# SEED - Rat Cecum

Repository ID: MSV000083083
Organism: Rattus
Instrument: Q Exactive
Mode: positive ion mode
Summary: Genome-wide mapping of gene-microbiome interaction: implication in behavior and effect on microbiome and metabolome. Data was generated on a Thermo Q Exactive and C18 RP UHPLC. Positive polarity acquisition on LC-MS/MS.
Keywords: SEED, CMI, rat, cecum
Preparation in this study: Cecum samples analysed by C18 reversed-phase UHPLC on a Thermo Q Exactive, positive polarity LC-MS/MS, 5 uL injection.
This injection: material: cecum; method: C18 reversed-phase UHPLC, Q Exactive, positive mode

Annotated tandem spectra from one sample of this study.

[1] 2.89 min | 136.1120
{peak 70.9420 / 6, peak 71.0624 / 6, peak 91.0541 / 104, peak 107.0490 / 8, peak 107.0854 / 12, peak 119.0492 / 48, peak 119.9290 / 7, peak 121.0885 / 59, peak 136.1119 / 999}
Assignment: The ion is C9H14N+.
Peak assignments: 136.1119 C9H14N+ (precursor) | 121.0885 C8H11N+• | 107.0854 C8H11+ (loss of CH3N) | 91.0541 C7H7+ (loss of C2H7N)

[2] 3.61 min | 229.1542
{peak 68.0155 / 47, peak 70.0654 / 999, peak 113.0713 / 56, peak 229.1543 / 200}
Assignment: The ion is C11H21N2O3+. Possibly formed in the source.
Peak assignments: 229.1543 C11H21N2O3+ (precursor) | 113.0713 C5H9N2O+ | 70.0654 C4H8N+

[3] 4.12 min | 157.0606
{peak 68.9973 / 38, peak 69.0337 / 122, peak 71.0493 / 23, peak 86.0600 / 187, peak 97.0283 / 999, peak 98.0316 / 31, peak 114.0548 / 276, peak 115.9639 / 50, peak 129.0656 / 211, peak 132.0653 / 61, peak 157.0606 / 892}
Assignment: The ion is C6H9N2O3+. Possibly formed in the source.
Peak assignments: 157.0606 C6H9N2O3+ (precursor) | 129.0656 C5H9N2O2+ (loss of CO) | 114.0548 C5H8NO2+ (loss of HNCO) | 97.0283 C5H5O2+ (loss of CH4N2O) | 86.0600 C4H8NO+ (loss of C2HNO2) | 69.0337 C4H5O+ (loss of C2H4N2O2)

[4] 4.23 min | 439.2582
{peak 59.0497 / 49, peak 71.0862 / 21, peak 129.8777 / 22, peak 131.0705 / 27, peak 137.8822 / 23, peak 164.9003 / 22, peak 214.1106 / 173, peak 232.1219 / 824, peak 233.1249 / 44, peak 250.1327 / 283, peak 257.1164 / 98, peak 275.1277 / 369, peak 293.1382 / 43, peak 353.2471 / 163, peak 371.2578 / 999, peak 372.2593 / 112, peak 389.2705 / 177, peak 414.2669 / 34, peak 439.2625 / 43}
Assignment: Unassigned.

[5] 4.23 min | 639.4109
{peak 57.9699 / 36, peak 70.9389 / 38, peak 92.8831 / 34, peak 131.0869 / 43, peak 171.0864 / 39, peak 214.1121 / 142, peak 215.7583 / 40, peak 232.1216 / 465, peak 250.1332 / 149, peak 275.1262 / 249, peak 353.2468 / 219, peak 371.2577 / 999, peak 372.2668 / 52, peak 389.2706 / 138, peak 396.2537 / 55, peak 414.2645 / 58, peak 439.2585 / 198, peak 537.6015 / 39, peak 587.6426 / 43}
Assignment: Not annotated.

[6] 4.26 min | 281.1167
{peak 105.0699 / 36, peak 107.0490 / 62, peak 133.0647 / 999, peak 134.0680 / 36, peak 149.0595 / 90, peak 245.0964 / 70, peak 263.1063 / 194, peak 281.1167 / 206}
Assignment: The ion is C18H17O3+.
Peak assignments: 281.1167 C18H17O3+ (precursor) | 263.1063 C18H15O2+ (loss of H2O) | 245.0964 C18H13O+ (loss of 2 H2O) | 149.0595 C9H9O2+ | 133.0647 C9H9O+ | 107.0490 C7H7O+
Chance of each structure for C18H18O4 [M+H-H2O]+: Enterolactone, O=C1OCC(Cc2cccc(O)c2)C1Cc1cccc(O)c1 0.30 | something else 0.70

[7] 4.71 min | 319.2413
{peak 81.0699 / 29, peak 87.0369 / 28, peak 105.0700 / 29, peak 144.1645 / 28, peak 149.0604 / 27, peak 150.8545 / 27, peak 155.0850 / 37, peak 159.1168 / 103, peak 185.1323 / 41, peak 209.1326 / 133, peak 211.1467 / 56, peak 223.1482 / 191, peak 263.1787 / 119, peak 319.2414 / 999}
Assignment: Best ion formula, uncertain: C24H31+.
Peak assignments: 319.2414 C24H31+ (precursor) | 263.1787 C20H23+ (loss of C4H8) | 223.1482 C17H19+ (loss of C7H12) | 209.1326 C16H17+ | 185.1323 C14H17+ | 159.1168 C12H15+ | 155.0850 C12H11+ | 105.0700 C8H9+ | 81.0699 C6H9+

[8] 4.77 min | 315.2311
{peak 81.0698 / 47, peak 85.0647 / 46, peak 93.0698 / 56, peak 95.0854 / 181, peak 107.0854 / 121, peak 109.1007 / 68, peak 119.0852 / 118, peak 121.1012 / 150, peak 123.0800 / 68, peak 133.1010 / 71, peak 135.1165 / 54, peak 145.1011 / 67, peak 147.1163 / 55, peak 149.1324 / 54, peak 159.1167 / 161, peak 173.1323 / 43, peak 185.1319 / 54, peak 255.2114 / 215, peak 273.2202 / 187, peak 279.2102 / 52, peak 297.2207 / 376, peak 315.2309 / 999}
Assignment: The ion is C21H31O2+.
Peak assignments: 315.2309 C21H31O2+ (precursor) | 297.2207 C21H29O+ (loss of H2O) | 279.2102 C21H27+ (loss of 2 H2O) | 273.2202 C19H29O+ (loss of C2H2O) | 255.2114 C19H27+ (loss of C2H4O2) | 185.1319 C14H17+ | 173.1323 C13H17+ | 159.1167 C12H15+ | 149.1324 C11H17+ | 147.1163 C11H15+ | 145.1011 C11H13+ | 135.1165 C10H15+ | 133.1010 C10H13+ | 123.0800 C8H11O+ | 121.1012 C9H13+ | 119.0852 C9H11+ | 109.1007 C8H13+ | 107.0854 C8H11+ | 95.0854 C7H11+ | 93.0698 C7H9+ | 85.0647 C5H9O+ | 81.0698 C6H9+

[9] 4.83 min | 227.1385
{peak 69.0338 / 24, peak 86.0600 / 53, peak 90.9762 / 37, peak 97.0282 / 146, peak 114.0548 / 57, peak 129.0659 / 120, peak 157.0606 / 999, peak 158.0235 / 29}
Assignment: Likely formula C11H18N2O3 ([M+H]+, ion C11H19N2O3+).
Peak assignments: 157.0606 C6H9N2O3+ (loss of C5H10) | 129.0659 C5H9N2O2+ (loss of C6H10O) | 114.0548 C5H8NO2+ | 97.0282 C5H5O2+ | 86.0600 C4H8NO+
Chance of each structure for C11H18N2O3 [M+H]+: pentobarbital, CCCC(C)C1(CC)C(=O)NC(=O)NC1=O 0.30 | 5-ethyl-5-pentan-3-yl-1,3-diazinane-2,4,6-trione, CCC(CC)C1(CC)C(=O)NC(=O)NC1=O 0.07 | Amobarbital, CCC1(CCC(C)C)C(=O)N=C(O)NC1=O 0.04 | 5-ethyl-5-(2-methylbutan-2-yl)-1,3-diazinane-2,4,6-trione, CCC(C)(C)C1(CC)C(=O)NC(=O)NC1=O 0.03 | something else 0.56

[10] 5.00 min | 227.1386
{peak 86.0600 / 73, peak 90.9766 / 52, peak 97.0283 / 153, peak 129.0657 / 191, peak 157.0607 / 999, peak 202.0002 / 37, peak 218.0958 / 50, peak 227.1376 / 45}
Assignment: Likely formula C11H18N2O3 ([M+H]+, ion C11H19N2O3+).
Peak assignments: 227.1376 C11H19N2O3+ (precursor) | 157.0607 C6H9N2O3+ (loss of C5H10) | 129.0657 C5H9N2O2+ (loss of C6H10O) | 97.0283 C5H5O2+ | 86.0600 C4H8NO+
Chance of each structure for C11H18N2O3 [M+H]+: pentobarbital, CCCC(C)C1(CC)C(=O)NC(=O)NC1=O 0.30 | 5-ethyl-5-pentan-3-yl-1,3-diazinane-2,4,6-trione, CCC(CC)C1(CC)C(=O)NC(=O)NC1=O 0.07 | Amobarbital, CCC1(CCC(C)C)C(=O)N=C(O)NC1=O 0.04 | 5-ethyl-5-(2-methylbutan-2-yl)-1,3-diazinane-2,4,6-trione, CCC(C)(C)C1(CC)C(=O)NC(=O)NC1=O 0.03 | something else 0.56

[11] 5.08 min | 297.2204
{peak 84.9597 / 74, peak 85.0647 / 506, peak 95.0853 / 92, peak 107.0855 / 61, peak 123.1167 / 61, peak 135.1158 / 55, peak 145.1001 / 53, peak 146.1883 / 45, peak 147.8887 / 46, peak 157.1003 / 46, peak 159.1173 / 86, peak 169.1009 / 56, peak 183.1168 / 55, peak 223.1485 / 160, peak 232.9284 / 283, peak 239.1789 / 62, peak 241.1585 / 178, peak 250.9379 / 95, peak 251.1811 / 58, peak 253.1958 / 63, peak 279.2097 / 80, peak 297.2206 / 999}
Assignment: The ion is C21H29O+. Class: Steroids and steroid derivatives.
Peak assignments: 297.2206 C21H29O+ (precursor) | 279.2097 C21H27+ (loss of H2O) | 241.1585 C17H21O+ (loss of C4H8) | 239.1789 C18H23+ (loss of C3H6O) | 223.1485 C17H19+ (loss of C4H10O) | 183.1168 C14H15+ | 169.1009 C13H13+ | 159.1173 C12H15+ | 157.1003 C12H13+ | 145.1001 C11H13+ | 135.1158 C10H15+ | 123.1167 C9H15+ | 107.0855 C8H11+ | 95.0853 C7H11+ | 85.0647 C5H9O+
Chance of each structure: 7-Dehydropregnenolone, CC(=O)C1CCC2C3=CC=C4CC(O)CCC4(C)C3CCC12C as [M+H-H2O]+ 0.26 | CC(=O)C1CCC2C3=CC=C4C=CCCC4(C)C3CCC12C as [M+H]+ 0.18 | something else 0.56

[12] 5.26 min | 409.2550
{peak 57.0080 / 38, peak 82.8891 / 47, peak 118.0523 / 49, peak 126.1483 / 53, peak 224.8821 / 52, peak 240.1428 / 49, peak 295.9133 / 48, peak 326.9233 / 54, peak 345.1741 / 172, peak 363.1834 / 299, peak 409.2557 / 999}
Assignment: Unassigned.

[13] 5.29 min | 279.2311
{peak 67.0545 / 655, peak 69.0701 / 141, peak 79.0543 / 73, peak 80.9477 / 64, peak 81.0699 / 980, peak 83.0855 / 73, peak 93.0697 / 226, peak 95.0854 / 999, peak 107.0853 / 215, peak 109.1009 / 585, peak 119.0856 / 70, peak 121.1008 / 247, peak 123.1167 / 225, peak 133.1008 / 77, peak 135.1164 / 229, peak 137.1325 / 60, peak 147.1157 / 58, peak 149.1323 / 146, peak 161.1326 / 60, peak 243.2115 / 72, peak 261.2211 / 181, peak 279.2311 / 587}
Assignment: The ion is C18H31O2+.
Peak assignments: 279.2311 C18H31O2+ (precursor) | 261.2211 C18H29O+ (loss of H2O) | 161.1326 C12H17+ | 149.1323 C11H17+ | 147.1157 C11H15+ | 137.1325 C10H17+ | 135.1164 C10H15+ | 133.1008 C10H13+ | 123.1167 C9H15+ | 121.1008 C9H13+ | 119.0856 C9H11+ | 109.1009 C8H13+ | 107.0853 C8H11+ | 95.0854 C7H11+ | 93.0697 C7H9+ | 83.0855 C6H11+ | 81.0699 C6H9+ | 79.0543 C6H7+ | 69.0701 C5H9+ | 67.0545 C5H7+

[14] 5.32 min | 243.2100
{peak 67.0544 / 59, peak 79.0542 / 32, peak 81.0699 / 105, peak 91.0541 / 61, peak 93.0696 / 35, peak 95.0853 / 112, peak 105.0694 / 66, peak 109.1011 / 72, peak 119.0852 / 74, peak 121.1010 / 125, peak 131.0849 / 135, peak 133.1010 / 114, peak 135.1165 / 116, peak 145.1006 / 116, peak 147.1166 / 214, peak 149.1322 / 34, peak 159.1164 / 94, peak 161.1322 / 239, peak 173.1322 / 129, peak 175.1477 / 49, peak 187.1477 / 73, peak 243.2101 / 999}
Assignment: The ion is C18H27+.
Peak assignments: 243.2101 C18H27+ (precursor) | 187.1477 C14H19+ (loss of C4H8) | 175.1477 C13H19+ (loss of C5H8) | 173.1322 C13H17+ (loss of C5H10) | 161.1322 C12H17+ (loss of C6H10) | 159.1164 C12H15+ (loss of C6H12) | 149.1322 C11H17+ (loss of C7H10) | 147.1166 C11H15+ (loss of C7H12) | 145.1006 C11H13+ (loss of C7H14) | 135.1165 C10H15+ | 133.1010 C10H13+ | 131.0849 C10H11+ | 121.1010 C9H13+ | 119.0852 C9H11+ | 109.1011 C8H13+ | 105.0694 C8H9+ | 95.0853 C7H11+ | 93.0696 C7H9+ | 91.0541 C7H7+ | 81.0699 C6H9+ | 79.0542 C6H7+ | 67.0544 C5H7+

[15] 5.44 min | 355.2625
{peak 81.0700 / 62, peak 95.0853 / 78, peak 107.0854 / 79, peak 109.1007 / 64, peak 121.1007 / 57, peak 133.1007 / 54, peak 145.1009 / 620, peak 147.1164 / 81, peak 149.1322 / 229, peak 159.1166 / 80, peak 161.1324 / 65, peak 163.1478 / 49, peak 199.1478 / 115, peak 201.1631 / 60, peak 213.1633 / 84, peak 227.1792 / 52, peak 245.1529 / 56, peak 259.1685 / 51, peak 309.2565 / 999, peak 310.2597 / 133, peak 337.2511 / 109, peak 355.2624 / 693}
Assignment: The ion is C24H35O2+.
Peak assignments: 355.2624 C24H35O2+ (precursor) | 337.2511 C24H33O+ (loss of H2O) | 309.2565 C23H33+ (loss of CH2O2) | 259.1685 C17H23O2+ (loss of C7H12) | 245.1529 C16H21O2+ | 227.1792 C17H23+ | 213.1633 C16H21+ | 201.1631 C15H21+ | 199.1478 C15H19+ | 163.1478 C12H19+ | 161.1324 C12H17+ | 159.1166 C12H15+ | 149.1322 C11H17+ | 147.1164 C11H15+ | 145.1009 C11H13+ | 133.1007 C10H13+ | 121.1007 C9H13+ | 109.1007 C8H13+ | 107.0854 C8H11+ | 95.0853 C7H11+ | 81.0700 C6H9+

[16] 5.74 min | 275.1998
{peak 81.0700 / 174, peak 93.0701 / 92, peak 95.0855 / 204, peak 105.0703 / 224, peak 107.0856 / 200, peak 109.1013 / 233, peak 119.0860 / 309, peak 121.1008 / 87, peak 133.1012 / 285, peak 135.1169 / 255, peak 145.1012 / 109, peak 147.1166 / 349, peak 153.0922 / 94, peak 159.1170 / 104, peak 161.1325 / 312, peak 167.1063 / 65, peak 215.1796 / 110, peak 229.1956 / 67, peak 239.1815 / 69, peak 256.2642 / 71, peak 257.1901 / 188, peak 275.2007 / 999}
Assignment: The ion is C18H27O2+. Class: Fatty Acyls.
Peak assignments: 275.2007 C18H27O2+ (precursor) | 257.1901 C18H25O+ (loss of H2O) | 229.1956 C17H25+ (loss of CH2O2) | 215.1796 C16H23+ (loss of C2H4O2) | 167.1063 C10H15O2+ | 161.1325 C12H17+ | 159.1170 C12H15+ | 147.1166 C11H15+ | 145.1012 C11H13+ | 135.1169 C10H15+ | 133.1012 C10H13+ | 121.1008 C9H13+ | 119.0860 C9H11+ | 109.1013 C8H13+ | 107.0856 C8H11+ | 105.0703 C8H9+ | 95.0855 C7H11+ | 93.0701 C7H9+ | 81.0700 C6H9+

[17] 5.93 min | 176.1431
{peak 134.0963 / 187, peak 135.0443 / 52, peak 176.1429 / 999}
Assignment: The ion is C12H18N+.
Peak assignments: 176.1429 C12H18N+ (precursor) | 134.0963 C9H12N+ (loss of C3H6)

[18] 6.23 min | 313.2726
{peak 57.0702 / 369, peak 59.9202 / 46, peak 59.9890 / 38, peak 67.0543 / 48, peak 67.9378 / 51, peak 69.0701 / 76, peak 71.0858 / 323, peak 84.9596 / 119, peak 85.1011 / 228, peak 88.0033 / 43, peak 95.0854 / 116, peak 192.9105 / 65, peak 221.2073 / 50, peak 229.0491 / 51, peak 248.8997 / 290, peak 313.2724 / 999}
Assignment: The ion is C19H37O3+. Possibly formed in the source.
Peak assignments: 313.2724 C19H37O3+ (precursor) | 95.0854 C7H11+ | 85.1011 C6H13+ | 71.0858 C5H11+ | 69.0701 C5H9+ | 67.0543 C5H7+ | 57.0702 C4H9+

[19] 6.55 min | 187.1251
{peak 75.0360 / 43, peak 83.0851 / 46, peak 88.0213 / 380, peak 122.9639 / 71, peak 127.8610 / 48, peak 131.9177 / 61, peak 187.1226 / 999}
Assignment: Unassigned.

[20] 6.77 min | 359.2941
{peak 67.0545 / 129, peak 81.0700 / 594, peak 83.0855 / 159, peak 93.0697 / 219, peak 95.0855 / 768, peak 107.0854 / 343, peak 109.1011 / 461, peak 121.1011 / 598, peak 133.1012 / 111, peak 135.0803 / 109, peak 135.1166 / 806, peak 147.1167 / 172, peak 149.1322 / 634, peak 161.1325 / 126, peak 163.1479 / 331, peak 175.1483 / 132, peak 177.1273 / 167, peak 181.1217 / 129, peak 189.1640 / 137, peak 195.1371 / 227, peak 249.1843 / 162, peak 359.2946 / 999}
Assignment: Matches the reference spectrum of Lithocholic acid. Formula C24H40O3, ion [M+H-H2O]+, structure CC(CCC(=O)O)C1CCC2C3CCC4CC(O)CCC4(C)C3CCC12C.
Peak assignments: 359.2946 C24H39O2+ (precursor) | 249.1843 C16H25O2+ | 195.1371 C12H19O2+ | 189.1640 C14H21+ | 181.1217 C11H17O2+ | 177.1273 C12H17O+ | 175.1483 C13H19+ | 163.1479 C12H19+ | 161.1325 C12H17+ | 149.1322 C11H17+ | 147.1167 C11H15+ | 135.1166 C10H15+ | 135.0803 C9H11O+ | 133.1012 C10H13+ | 121.1011 C9H13+ | 109.1011 C8H13+ | 107.0854 C8H11+ | 95.0855 C7H11+ | 93.0697 C7H9+ | 83.0855 C6H11+ | 81.0700 C6H9+ | 67.0545 C5H7+

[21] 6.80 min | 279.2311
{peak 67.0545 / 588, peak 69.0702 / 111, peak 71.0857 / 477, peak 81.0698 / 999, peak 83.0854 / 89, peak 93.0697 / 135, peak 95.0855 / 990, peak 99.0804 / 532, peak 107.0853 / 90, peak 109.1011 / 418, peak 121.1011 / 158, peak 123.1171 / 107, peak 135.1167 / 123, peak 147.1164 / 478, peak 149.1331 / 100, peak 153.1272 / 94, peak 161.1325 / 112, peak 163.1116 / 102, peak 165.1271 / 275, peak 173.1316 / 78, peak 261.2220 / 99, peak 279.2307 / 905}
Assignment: The ion is C18H31O2+. Possibly formed in the source.
Peak assignments: 279.2307 C18H31O2+ (precursor) | 165.1271 C11H17O+ | 163.1116 C11H15O+ | 161.1325 C12H17+ | 153.1272 C10H17O+ | 149.1331 C11H17+ | 147.1164 C11H15+ | 135.1167 C10H15+ | 123.1171 C9H15+ | 121.1011 C9H13+ | 109.1011 C8H13+ | 107.0853 C8H11+ | 99.0804 C6H11O+ | 95.0855 C7H11+ | 93.0697 C7H9+ | 83.0854 C6H11+ | 81.0698 C6H9+ | 71.0857 C5H11+ | 69.0702 C5H9+ | 67.0545 C5H7+

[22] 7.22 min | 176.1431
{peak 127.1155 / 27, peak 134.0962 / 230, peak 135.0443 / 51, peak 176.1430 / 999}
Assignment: The ion is C12H18N+.
Peak assignments: 176.1430 C12H18N+ (precursor) | 134.0962 C9H12N+ (loss of C3H6)

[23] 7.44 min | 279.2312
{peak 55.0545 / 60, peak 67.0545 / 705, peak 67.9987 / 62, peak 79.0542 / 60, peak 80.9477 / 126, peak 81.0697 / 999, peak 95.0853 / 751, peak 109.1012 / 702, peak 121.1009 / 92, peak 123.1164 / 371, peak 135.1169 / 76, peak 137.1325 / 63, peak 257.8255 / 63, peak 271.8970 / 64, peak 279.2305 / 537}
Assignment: The ion is C18H31O2+.
Peak assignments: 279.2305 C18H31O2+ (precursor) | 137.1325 C10H17+ | 135.1169 C10H15+ | 123.1164 C9H15+ | 121.1009 C9H13+ | 109.1012 C8H13+ | 95.0853 C7H11+ | 81.0697 C6H9+ | 79.0542 C6H7+ | 67.0545 C5H7+ | 55.0545 C4H7+

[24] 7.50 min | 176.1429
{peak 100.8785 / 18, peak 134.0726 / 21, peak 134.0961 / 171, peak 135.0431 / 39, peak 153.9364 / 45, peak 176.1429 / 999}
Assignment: The ion is C12H18N+.
Peak assignments: 176.1429 C12H18N+ (precursor) | 134.0961 C9H12N+ (loss of C3H6)

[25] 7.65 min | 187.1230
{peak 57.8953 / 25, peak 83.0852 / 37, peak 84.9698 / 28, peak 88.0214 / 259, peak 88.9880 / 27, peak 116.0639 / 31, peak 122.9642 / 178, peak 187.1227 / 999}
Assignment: Unknown.
